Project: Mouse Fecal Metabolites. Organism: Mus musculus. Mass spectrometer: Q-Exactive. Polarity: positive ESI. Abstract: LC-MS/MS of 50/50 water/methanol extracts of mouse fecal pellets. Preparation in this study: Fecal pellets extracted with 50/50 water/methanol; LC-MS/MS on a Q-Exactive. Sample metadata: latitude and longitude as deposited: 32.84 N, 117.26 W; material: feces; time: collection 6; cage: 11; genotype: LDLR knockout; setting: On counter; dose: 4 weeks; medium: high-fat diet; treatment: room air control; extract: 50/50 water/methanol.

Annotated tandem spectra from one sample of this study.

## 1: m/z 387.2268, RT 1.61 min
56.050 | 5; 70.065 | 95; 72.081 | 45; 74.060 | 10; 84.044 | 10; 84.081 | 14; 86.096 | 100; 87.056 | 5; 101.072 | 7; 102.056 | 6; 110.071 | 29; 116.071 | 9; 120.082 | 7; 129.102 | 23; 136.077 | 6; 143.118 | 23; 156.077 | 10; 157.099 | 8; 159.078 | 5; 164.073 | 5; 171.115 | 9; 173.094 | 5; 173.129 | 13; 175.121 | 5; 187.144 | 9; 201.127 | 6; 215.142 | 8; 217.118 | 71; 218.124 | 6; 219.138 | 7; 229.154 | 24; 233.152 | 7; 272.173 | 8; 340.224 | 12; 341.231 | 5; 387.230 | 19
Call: Ion C17H31N4O6+, likely [M+H]+ of C17H30N4O6; structure open. Likely class: Polypeptides. Estimated probability 0.95.
Candidates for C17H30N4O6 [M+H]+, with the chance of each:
- 0.07 CCC(C)C(NC(=O)CN)C(=O)N1CCCC1C(=O)NC(C(=O)O)C(C)O (in silico)
- 0.03 CC(C)CC(NC(=O)CN)C(=O)N1CCCC1C(=O)NC(C(=O)O)C(C)O (in silico)
- 0.90 other
Peaks:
- 56.050 = C3H6N+
- 70.065 = C4H8N+
- 72.081 = C4H10N+
- 74.060 = C3H8NO+
- 84.044 = C4H6NO+
- 84.081 = C5H10N+
- 86.096 = C5H12N+
- 87.056 = C3H7N2O+
- 101.072 = C4H9N2O+
- 102.056 = C4H8NO2+
- 110.071 = C5H8N3+
- 116.071 = C5H10NO2+
- 120.082 = C8H10N+
- 129.102 = C6H13N2O+
- 143.118 = C7H15N2O+
- 156.077 = C6H10N3O2+
- 173.129 = C8H17N2O2+
- 187.144 = C9H19N2O2+
- 201.127 = C14H17O+
- 215.142 = C15H19O+
- 217.118 = C9H17N2O4+
- 219.138 = C14H19O2+
- 229.154 = C11H21N2O3+

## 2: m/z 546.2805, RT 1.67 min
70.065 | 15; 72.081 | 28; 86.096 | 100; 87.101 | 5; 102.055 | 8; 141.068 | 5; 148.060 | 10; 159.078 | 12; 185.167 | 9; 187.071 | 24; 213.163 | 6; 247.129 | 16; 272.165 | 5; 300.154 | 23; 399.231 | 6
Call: Ion C23H40N5O10+, likely [M+H]+ of C23H39N5O10; structure open. Likely class: Carboxylic acids and derivatives. Estimated probability 0.96.
Candidates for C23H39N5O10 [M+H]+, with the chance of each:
- 0.13 CCC(C)C(NC(=O)C(CCC(=O)O)NC(=O)CN)C(=O)NC(C(=O)NC(CCC(=O)O)C(=O)O)C(C)C (in silico)
- 0.87 other
Peaks:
- 70.065 = C4H8N+
- 72.081 = C4H10N+
- 86.096 = C5H12N+
- 102.055 = C4H8NO2+
- 148.060 = C5H10NO4+
- 159.078 = C9H9N3+•
- 187.071 = C7H11N2O4+
- 213.163 = C16H21+
- 247.129 = C10H19N2O5+
- 272.165 = C17H22NO2+
- 300.154 = C13H22N3O5+
- 399.231 = C16H35N2O9+

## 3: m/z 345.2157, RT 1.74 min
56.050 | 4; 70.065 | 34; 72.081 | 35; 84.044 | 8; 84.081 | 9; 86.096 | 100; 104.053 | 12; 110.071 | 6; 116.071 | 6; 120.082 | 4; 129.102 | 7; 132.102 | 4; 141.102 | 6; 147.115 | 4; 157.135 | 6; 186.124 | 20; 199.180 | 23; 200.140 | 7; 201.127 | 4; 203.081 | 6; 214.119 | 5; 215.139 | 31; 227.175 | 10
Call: Ion C15H29N4O5+, likely [M+H]+ of C15H28N4O5; structure open. Estimated probability 0.93.
Peaks:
- 56.050 = C3H6N+
- 70.065 = C4H8N+
- 72.081 = C4H10N+
- 84.044 = C4H6NO+
- 84.081 = C5H10N+
- 86.096 = C5H12N+
- 110.071 = C5H8N3+
- 116.071 = C5H10NO2+
- 129.102 = C6H13N2O+
- 132.102 = C6H14NO2+
- 141.102 = C7H13N2O+
- 186.124 = C8H16N3O2+
- 199.180 = C11H23N2O+
- 200.140 = C9H18N3O2+
- 214.119 = C9H16N3O3+
- 215.139 = C10H19N2O3+
- 227.175 = C12H23N2O2+

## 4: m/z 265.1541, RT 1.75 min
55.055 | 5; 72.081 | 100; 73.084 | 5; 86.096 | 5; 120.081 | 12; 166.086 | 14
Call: Level 2: Valylphenylalanine | C14H20N2O3 | [M+H]+ | CC(C)C(N)C(=O)NC(Cc1ccccc1)C(=O)O.
Peaks:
- 55.055 = C4H7+
- 72.081 = C4H10N+ valine immonium
- 86.096 = C5H12N+
- 120.081 = C8H10N+ phenylalanine immonium
- 166.086 = C9H12NO2+ (C5H9NO lost)

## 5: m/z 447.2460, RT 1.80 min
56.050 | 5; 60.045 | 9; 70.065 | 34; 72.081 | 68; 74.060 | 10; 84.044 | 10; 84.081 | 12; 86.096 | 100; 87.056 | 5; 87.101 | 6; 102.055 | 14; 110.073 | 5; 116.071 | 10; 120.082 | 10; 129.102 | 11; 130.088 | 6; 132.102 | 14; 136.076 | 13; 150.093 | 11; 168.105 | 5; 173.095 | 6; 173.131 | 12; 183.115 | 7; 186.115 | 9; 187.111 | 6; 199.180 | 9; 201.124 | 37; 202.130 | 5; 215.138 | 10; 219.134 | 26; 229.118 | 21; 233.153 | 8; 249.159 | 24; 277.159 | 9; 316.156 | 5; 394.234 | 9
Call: Ion C19H35N4O8+, likely [M+H]+ of C19H34N4O8; structure open. Likely class: Polypeptides. Estimated probability 0.91.
Candidates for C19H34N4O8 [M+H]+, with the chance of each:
- 0.08 CCC(C)C(NC(=O)C(CO)NC(=O)C(CC(=O)O)NC(=O)C(N)CC(C)C)C(=O)O (in silico)
- 0.04 CC(C)CC(N)C(=O)NC(CC(=O)O)C(=O)NC(CO)C(=O)NC(CC(C)C)C(=O)O (in silico)
- 0.88 other
Peaks:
- 56.050 = C3H6N+
- 60.045 = C2H6NO+
- 70.065 = C4H8N+
- 72.081 = C4H10N+
- 74.060 = C3H8NO+
- 84.044 = C4H6NO+
- 84.081 = C5H10N+
- 86.096 = C5H12N+
- 87.056 = C3H7N2O+
- 102.055 = C4H8NO2+
- 116.071 = C5H10NO2+
- 129.102 = C6H13N2O+
- 132.102 = C6H14NO2+
- 136.076 = C8H10NO+
- 173.095 = C12H13O+
- 187.111 = C13H15O+
- 199.180 = C11H23N2O+
- 201.124 = C9H17N2O3+
- 215.138 = C10H19N2O3+
- 219.134 = C9H19N2O4+
- 229.118 = C10H17N2O4+
- 233.153 = C15H21O2+
- 249.159 = C14H21N2O2+
- 316.156 = C18H22NO4+

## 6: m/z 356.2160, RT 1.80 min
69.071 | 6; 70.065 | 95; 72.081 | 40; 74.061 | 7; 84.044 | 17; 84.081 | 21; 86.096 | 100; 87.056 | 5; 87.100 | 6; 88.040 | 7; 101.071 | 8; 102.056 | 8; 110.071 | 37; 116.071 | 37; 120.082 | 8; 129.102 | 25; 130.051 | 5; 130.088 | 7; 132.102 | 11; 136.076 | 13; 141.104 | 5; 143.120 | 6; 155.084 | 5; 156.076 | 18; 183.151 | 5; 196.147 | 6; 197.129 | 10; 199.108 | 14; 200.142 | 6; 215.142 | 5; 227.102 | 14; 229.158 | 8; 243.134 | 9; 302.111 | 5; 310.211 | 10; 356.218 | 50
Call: Ion formula C17H30N3O5+; adduct and structure open. Estimated probability 0.92.
Peaks:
- 69.071 = C5H9+
- 70.065 = C4H8N+
- 72.081 = C4H10N+
- 74.061 = C3H8NO+
- 84.044 = C4H6NO+
- 84.081 = C5H10N+
- 86.096 = C5H12N+
- 87.056 = C3H7N2O+
- 88.040 = C3H6NO2+
- 101.071 = C4H9N2O+
- 102.056 = C4H8NO2+
- 110.071 = C5H8N3+
- 116.071 = C5H10NO2+
- 129.102 = C6H13N2O+
- 130.051 = C5H8NO3+
- 132.102 = C6H14NO2+
- 136.076 = C8H10NO+
- 156.076 = C6H10N3O2+
- 197.129 = C10H17N2O2+
- 199.108 = C9H15N2O3+
- 200.142 = C14H18N+
- 215.142 = C15H19O+
- 227.102 = C10H15N2O4+
- 229.158 = C16H21O+
- 243.134 = C11H19N2O4+
- 310.211 = C16H28N3O3+ (CH2O2 lost)
- 356.218 = C17H30N3O5+ (precursor)

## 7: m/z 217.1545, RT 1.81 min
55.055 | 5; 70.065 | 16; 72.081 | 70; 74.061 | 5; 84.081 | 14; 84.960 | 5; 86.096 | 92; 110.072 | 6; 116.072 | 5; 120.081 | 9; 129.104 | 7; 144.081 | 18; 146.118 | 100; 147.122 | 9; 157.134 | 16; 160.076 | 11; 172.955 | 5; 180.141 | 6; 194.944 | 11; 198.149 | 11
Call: Ion C10H21N2O3+, likely [M+H]+ of C10H20N2O3; structure open. Likely class: Carboxylic acids and derivatives. Estimated probability 0.99.
Peaks:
- 55.055 = C4H7+
- 70.065 = C4H8N+
- 72.081 = C4H10N+
- 74.061 = C3H8NO+
- 84.081 = C5H10N+
- 86.096 = C5H12N+
- 116.072 = C5H10NO2+
- 120.081 = C8H10N+ (C2H11NO3 lost)
- 146.118 = C7H16NO2+ (C3H5NO lost)
- 157.134 = C8H17N2O+ (C2H4O2 lost)

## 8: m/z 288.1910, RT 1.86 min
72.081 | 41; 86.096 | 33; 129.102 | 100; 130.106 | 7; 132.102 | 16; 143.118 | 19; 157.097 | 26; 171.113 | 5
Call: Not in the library, but it fragments like ValylIsoleucine (CCC(C)C(NC(=O)C(N)C(C)C)C(=O)O) offset by +57.0215 = +C2H3NO. 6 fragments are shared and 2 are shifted. Likely C13H25N3O4, observed as [M+H]+. The formula is firmer than the structure.
Peaks:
- 72.081 = C4H10N+
- 86.096 = C5H12N+
- 129.102 = C6H13N2O+
- 132.102 = C6H14NO2+
- 143.118 = C7H15N2O+

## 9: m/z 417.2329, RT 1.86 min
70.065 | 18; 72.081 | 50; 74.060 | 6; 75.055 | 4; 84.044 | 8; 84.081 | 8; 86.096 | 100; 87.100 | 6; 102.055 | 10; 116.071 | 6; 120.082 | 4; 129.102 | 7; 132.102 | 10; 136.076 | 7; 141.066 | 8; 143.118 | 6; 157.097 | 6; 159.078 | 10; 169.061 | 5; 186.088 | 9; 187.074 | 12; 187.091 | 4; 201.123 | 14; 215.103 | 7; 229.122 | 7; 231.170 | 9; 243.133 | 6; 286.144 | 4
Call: Ion C18H33N4O7+, likely [M+H]+ of C18H32N4O7; structure open. Estimated probability 0.98.
Peaks:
- 70.065 = C4H8N+
- 72.081 = C4H10N+
- 74.060 = C3H8NO+
- 75.055 = C2H7N2O+
- 84.044 = C4H6NO+
- 84.081 = C5H10N+
- 86.096 = C5H12N+
- 102.055 = C4H8NO2+
- 116.071 = C5H10NO2+
- 129.102 = C6H13N2O+
- 132.102 = C6H14NO2+
- 136.076 = C8H10NO+
- 141.066 = C6H9N2O2+
- 143.118 = C7H15N2O+
- 157.097 = C7H13N2O2+
- 169.061 = C7H9N2O3+
- 186.088 = C7H12N3O3+
- 201.123 = C9H17N2O3+
- 215.103 = C9H15N2O4+
- 229.122 = C15H17O2+
- 231.170 = C11H23N2O3+
- 243.133 = C11H19N2O4+
- 286.144 = C17H20NO3+

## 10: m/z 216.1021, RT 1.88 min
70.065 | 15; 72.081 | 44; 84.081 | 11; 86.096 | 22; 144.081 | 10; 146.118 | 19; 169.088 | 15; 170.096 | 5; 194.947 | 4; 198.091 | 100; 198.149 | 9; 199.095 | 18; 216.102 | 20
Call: Ion formula C13H14NO2+; adduct and structure open. Estimated probability 0.93.
Peaks:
- 70.065 = C4H8N+
- 84.081 = C5H10N+
- 144.081 = C10H10N+ (C3H4O2 lost)
- 169.088 = C12H11N+•
- 170.096 = C12H12N+ (CH2O2 lost)
- 198.091 = C13H12NO+ (H2O lost)
- 216.102 = C13H14NO2+ (precursor)

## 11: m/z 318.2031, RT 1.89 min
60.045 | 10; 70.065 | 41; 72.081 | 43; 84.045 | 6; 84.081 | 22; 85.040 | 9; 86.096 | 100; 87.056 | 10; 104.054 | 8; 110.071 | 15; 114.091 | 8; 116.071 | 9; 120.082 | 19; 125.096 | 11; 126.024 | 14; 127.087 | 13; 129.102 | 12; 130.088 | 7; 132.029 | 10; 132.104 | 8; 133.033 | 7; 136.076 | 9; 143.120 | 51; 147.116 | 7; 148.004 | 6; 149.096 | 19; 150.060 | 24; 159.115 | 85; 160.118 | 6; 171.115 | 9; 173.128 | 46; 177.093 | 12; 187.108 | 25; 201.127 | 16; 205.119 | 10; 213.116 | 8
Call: Ion C14H28N3O5+, likely [M+H]+ of C14H27N3O5; structure open. Likely class: Carboxylic acids and derivatives. Estimated probability 0.98.
Peaks:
- 60.045 = C2H6NO+
- 70.065 = C4H8N+
- 72.081 = C4H10N+
- 84.045 = C4H6NO+
- 84.081 = C5H10N+
- 85.040 = C3H5N2O+
- 86.096 = C5H12N+
- 87.056 = C3H7N2O+
- 110.071 = C5H8N3+
- 114.091 = C6H12NO+
- 116.071 = C5H10NO2+
- 125.096 = C8H13O+
- 127.087 = C6H11N2O+
- 129.102 = C6H13N2O+
- 132.029 = C4H6NO4+
- 136.076 = C8H10NO+
- 147.116 = C11H15+
- 149.096 = C10H13O+
- 173.128 = C8H17N2O2+
- 187.108 = C8H15N2O3+
- 201.127 = C12H15N3+•
- 205.119 = C8H17N2O4+

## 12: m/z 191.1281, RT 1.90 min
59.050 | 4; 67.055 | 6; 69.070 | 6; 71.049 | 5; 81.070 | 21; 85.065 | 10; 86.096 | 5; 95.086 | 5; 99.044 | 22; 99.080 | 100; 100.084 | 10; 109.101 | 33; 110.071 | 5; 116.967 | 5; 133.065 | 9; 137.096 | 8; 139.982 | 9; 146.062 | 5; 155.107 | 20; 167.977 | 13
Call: Ion C9H19O4+, likely [M+H]+ of C9H18O4; structure open. Estimated probability 0.96.
Peaks:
- 59.050 = C3H7O+
- 67.055 = C5H7+
- 69.070 = C5H9+
- 71.049 = C4H7O+
- 81.070 = C6H9+
- 85.065 = C5H9O+
- 95.086 = C7H11+ (C2H8O4 lost)
- 99.044 = C5H7O2+ (C4H12O2 lost)
- 99.080 = C6H11O+ (C3H8O3 lost)
- 109.101 = C8H13+ (CH6O4 lost)
- 137.096 = C9H13O+ (3 H2O lost)
- 155.107 = C9H15O2+ (2 H2O lost)
